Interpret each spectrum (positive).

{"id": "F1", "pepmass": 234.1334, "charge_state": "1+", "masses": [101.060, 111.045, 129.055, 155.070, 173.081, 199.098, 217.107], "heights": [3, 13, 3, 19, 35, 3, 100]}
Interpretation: Composition C10H20NO5+; not identified further. (p = 1.00). Observed at 954 s.
Annotated peaks: 111.045 C6H7O2+; 155.070 C8H11O3+ (loss of C2H9NO2); 173.081 C8H13O4+ (loss of C2H7NO); 217.107 C10H17O5+ (loss of NH3)

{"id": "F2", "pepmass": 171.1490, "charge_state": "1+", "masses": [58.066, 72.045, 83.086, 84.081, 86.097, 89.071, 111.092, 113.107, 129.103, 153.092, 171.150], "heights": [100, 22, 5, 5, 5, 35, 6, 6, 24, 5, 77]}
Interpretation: Composition C9H19N2O+; not identified further. (p = 1.00). Observed at 943 s.
Annotated peaks: 58.066 C3H8N+; 72.045 C3H6NO+ (loss of C6H13N); 83.086 C6H11+ (loss of C3H8N2O); 84.081 C5H10N+ (loss of C4H9NO); 86.097 C5H12N+ (loss of C4H7NO); 89.071 C3H9N2O+ (loss of C6H10); 111.092 C6H11N2+ (loss of C3H8O); 113.107 C6H13N2+ (loss of C3H6O); 129.103 C6H13N2O+ (loss of C3H6); 171.150 C9H19N2O+ (precursor)

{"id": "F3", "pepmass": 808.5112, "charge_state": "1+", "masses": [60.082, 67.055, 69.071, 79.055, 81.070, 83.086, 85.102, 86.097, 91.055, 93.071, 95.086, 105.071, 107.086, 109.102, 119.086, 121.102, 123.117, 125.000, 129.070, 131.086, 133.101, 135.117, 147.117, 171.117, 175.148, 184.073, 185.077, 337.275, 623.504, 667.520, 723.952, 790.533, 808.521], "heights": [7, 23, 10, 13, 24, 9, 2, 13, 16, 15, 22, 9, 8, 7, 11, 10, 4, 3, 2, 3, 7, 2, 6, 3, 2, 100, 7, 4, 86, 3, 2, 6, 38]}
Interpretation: Lipid: PS 38:6 (C44H74NO10P, [M+H]+). Observed at 962 s.
Annotated peaks: 67.055 C5H7+; 69.071 C5H9+; 79.055 C6H7+; 81.070 C6H9+; 83.086 C6H11+; 91.055 C7H7+; 93.071 C7H9+; 95.086 C7H11+; 105.071 C8H9+; 107.086 C8H11+; 109.102 C8H13+; 119.086 C9H11+; 121.102 C9H13+; 133.101 C10H13+; 147.117 C11H15+; 808.521 C44H75NO10P+ (precursor)

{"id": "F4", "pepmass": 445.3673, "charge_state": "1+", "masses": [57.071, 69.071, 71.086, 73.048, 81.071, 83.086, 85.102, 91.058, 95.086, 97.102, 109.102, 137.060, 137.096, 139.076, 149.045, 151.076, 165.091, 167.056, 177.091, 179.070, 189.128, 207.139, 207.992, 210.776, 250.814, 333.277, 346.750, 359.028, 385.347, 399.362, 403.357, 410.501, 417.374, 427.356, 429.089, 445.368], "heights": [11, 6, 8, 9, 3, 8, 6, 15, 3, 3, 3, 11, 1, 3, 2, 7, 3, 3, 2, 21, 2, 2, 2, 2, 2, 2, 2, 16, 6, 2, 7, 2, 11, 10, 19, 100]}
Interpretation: Composition C29H49O3+; not identified further. (p = 0.98). Observed at 948 s.
Annotated peaks: 57.071 C4H9+; 69.071 C5H9+; 71.086 C5H11+; 81.071 C6H9+; 83.086 C6H11+; 85.102 C6H13+; 95.086 C7H11+; 97.102 C7H13+; 109.102 C8H13+; 137.060 C8H9O2+; 137.096 C9H13O+; 139.076 C8H11O2+; 151.076 C9H11O2+; 165.091 C10H13O2+; 177.091 C11H13O2+; 179.070 C10H11O3+; 189.128 C13H17O+; 207.139 C13H19O2+; 385.347 C27H45O+ (loss of C2H4O2); 399.362 C28H47O+ (loss of CH2O2); 417.374 C28H49O2+ (loss of CO); 445.368 C29H49O3+ (precursor)
Candidates for C29H48O3 [M+H]+, with the chance of each: CC(=O)Oc1cc(C)c2c(c1)CCC(C)(CCCC(C)CCCC(C)CCCC(C)C)O2 38%; Cc1c(C)c2c(c(C)c1O)C(=O)CC(C)(CCCC(C)CCCC(C)CCCC(C)C)O2 10%; Cc1c(OC=O)cc2c(c1C)OC(C)(CCCC(C)CCCC(C)CCCC(C)C)CC2 9%; Cc1cc2c(c(C)c1OC=O)CCC(C)(CCCC(C)CCCC(C)CCCC(C)C)O2 5%; something else 38%

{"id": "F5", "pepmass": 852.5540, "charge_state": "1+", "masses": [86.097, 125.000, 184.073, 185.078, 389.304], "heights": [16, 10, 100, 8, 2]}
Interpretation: Level 3: PC 42:11 | C50H78NO8P | [M+H]+. Observed at 959 s.
Annotated peaks: 86.097 C5H12N+; 125.000 C2H6O4P+

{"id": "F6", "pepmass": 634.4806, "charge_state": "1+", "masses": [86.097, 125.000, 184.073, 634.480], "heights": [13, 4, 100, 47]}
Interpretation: Likely formula C34H68NO7P ([M+H]+, ion C34H69NO7P+). Likely class: Glycerophospholipids. (p = 0.93). Observed at 955 s.
Annotated peaks: 86.097 C5H12N+; 634.480 C34H69NO7P+ (precursor)

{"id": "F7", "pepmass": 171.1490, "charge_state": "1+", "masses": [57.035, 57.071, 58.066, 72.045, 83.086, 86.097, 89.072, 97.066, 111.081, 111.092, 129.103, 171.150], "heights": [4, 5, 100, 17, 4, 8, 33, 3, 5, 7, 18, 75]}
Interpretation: Composition C9H19N2O+; not identified further. (p = 1.00). Observed at 953 s.
Annotated peaks: 57.071 C4H9+; 58.066 C3H8N+; 72.045 C3H6NO+ (loss of C6H13N); 86.097 C5H12N+ (loss of C4H7NO); 89.072 C3H9N2O+ (loss of C6H10); 111.081 C7H11O+ (loss of C2H8N2); 111.092 C6H11N2+ (loss of C3H8O); 129.103 C6H13N2O+ (loss of C3H6); 171.150 C9H19N2O+ (precursor)

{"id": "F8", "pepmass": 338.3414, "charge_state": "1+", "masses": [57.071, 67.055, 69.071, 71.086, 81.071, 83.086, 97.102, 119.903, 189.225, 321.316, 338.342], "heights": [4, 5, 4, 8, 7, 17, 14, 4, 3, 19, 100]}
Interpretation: Composition C22H44NO+; not identified further. (p = 1.00). Observed at 943 s.
Annotated peaks: 57.071 C4H9+; 67.055 C5H7+; 69.071 C5H9+; 71.086 C5H11+; 81.071 C6H9+; 83.086 C6H11+; 97.102 C7H13+; 321.316 C22H41O+ (loss of NH3); 338.342 C22H44NO+ (precursor)

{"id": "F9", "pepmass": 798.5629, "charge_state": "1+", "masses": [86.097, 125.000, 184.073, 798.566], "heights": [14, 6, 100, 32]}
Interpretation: Lipid PC 36:4;O (C44H80NO9P, [M+H]+); chains and positions are not fixed. (p = 0.98). Observed at 956 s.
Annotated peaks: 86.097 C5H12N+; 125.000 C2H6O4P+; 798.566 C44H81NO9P+ (precursor)

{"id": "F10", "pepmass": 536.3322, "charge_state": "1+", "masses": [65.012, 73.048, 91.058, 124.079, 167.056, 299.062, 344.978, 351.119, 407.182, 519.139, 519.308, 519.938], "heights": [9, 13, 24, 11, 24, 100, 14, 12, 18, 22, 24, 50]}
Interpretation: Unassigned. Observed at 951 s.

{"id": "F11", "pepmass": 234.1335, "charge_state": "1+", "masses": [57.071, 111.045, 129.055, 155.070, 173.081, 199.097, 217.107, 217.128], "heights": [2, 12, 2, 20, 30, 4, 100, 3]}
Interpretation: Composition C10H20NO5+; not identified further. (p = 1.00). Observed at 942 s.
Annotated peaks: 111.045 C6H7O2+; 155.070 C8H11O3+ (loss of C2H9NO2); 173.081 C8H13O4+ (loss of C2H7NO); 217.107 C10H17O5+ (loss of NH3)

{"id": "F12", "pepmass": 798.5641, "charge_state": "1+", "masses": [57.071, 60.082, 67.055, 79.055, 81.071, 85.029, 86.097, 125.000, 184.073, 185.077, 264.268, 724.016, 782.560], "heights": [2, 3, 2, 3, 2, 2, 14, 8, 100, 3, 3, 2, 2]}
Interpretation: Lipid PC 36:4;O (C44H80NO9P, [M+H]+); chains and positions are not fixed. (p = 0.95). Observed at 943 s.
Annotated peaks: 86.097 C5H12N+; 125.000 C2H6O4P+

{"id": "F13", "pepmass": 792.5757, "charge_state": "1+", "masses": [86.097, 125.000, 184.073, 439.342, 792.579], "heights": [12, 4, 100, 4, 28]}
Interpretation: Lipid PC 34:1;O2 (C42H82NO10P, [M+H]+); chains and positions are not fixed. (p = 0.92). Observed at 945 s.
Annotated peaks: 86.097 C5H12N+; 125.000 C2H6O4P+; 439.342 C26H47O5+; 792.579 C42H83NO10P+ (precursor)

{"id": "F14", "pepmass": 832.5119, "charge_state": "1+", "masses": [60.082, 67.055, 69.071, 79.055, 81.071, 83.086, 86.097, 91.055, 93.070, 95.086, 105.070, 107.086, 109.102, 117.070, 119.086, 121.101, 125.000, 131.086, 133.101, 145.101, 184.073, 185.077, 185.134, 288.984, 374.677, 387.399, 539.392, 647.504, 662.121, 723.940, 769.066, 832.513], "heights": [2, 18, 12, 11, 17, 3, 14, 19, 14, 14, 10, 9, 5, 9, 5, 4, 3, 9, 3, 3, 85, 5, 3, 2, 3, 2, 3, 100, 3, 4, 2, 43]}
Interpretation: phosphatidylserine; PS 40:8; C46H74NO10P; [M+H]+. Observed at 961 s.
Annotated peaks: 67.055 C5H7+; 69.071 C5H9+; 79.055 C6H7+; 81.071 C6H9+; 91.055 C7H7+; 93.070 C7H9+; 95.086 C7H11+; 105.070 C8H9+; 107.086 C8H11+; 109.102 C8H13+; 117.070 C9H9+; 119.086 C9H11+; 131.086 C10H11+; 832.513 C46H75NO10P+ (precursor)

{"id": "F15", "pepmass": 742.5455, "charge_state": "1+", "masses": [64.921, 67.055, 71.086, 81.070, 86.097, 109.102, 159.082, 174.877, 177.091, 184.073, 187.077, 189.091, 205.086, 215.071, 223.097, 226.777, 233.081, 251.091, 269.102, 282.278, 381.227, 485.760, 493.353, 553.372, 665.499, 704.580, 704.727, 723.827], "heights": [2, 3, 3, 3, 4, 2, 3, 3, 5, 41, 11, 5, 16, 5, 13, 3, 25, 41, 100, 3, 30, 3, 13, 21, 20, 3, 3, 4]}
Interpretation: Not annotated. Observed at 959 s.

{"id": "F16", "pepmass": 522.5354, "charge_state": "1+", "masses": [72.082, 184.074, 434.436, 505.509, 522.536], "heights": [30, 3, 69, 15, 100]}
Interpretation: Formula C33H67N3O ([M+H]+), rings plus double bonds: 2. No structure assigned. Observed at 961 s.
Annotated peaks: 72.082 C4H10N+; 434.436 C29H56NO+ (loss of C4H12N2); 522.536 C33H68N3O+ (precursor)

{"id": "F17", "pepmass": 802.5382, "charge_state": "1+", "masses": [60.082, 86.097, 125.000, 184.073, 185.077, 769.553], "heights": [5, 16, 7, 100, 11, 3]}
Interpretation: [M+H]+ of PC 38:8, C46H76NO8P (rule-based lipid annotation). Observed at 951 s.
Annotated peaks: 60.082 C3H10N+; 86.097 C5H12N+; 125.000 C2H6O4P+

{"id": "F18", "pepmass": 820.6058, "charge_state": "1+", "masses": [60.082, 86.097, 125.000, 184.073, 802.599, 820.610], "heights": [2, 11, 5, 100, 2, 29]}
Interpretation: No confident match or formula. Observed at 962 s.

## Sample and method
Sample origin: Mus musculus
Mass spectrometer: Q Exactive
Sample metadata: method: reverse phase LC, Q Exactive, positive mode; material: whole brain; extract: chloroform lipid extract, 3x diluted; genotype: wild type
Data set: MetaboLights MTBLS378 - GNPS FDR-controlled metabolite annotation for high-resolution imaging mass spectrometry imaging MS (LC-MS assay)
